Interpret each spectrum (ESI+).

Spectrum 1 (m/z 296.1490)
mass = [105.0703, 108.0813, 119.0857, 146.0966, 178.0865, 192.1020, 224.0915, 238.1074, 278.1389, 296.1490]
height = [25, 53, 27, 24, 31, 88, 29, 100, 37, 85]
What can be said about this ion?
C15H22NO5+; most likely C15H21NO5 as [M+H]+. No structure assigned. Estimated probability 0.83. RT = 3.1 min.
Peak formulas, by exact mass: 105.0703 C8H9+ loss of C7H13NO5; 108.0813 C7H10N+ loss of C8H12O5; 119.0857 C9H11+ loss of C6H11NO5; 146.0966 C10H12N+ loss of C5H10O5; 178.0865 C10H12NO2+ loss of C5H10O3; 192.1020 C11H14NO2+ loss of C4H8O3; 224.0915 C11H14NO4+ loss of C4H8O; 238.1074 C12H16NO4+ loss of C3H6O; 278.1389 C15H20NO4+ loss of H2O; 296.1490 C15H22NO5+ (precursor)

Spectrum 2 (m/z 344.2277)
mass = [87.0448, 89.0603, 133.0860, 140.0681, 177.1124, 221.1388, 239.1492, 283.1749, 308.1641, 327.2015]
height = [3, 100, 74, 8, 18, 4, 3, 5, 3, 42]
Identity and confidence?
heptaethylene glycol, OCCOCCOCCOCCOCCOCCOCCO; C14H30O8, [M+NH4]+. No standard was run. Class: Organooxygen compounds. Estimated probability 0.96. RT = 3.1 min.
Possible structures for C14H30O8 [M+NH4]+ (probability): heptaethylene glycol, OCCOCCOCCOCCOCCOCCOCCO: 0.96; something else: 0.04
Peak formulas, by exact mass: 89.0603 C4H9O2+; 133.0860 C6H13O3+; 177.1124 C8H17O4+ loss of C6H17NO4; 283.1749 C12H27O7+ loss of C2H7NO; 327.2015 C14H31O8+ loss of NH3

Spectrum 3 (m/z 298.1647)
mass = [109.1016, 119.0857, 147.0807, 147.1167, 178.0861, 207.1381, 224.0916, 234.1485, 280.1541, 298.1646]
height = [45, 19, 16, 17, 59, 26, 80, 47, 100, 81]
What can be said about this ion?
C15H24NO5+; most likely C15H23NO5 as [M+H]+. No structure assigned. Estimated probability 0.95. RT = 3.1 min.
Peak formulas, by exact mass: 109.1016 C8H13+ loss of C7H11NO5; 119.0857 C9H11+ loss of C6H13NO5; 147.0807 C10H11O+ loss of C5H13NO4; 147.1167 C11H15+ loss of C4H9NO5; 178.0861 C10H12NO2+ loss of C5H12O3; 207.1381 C13H19O2+ loss of C2H5NO3; 224.0916 C11H14NO4+ loss of C4H10O; 280.1541 C15H22NO4+ loss of H2O; 298.1646 C15H24NO5+ (precursor)

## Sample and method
MS platform: Q Exactive
This injection: run type: standard; method: Q Exactive, positive mode, top5 DDA
Data set: Pseudonitzschia Cell Extracts 191228
Accession: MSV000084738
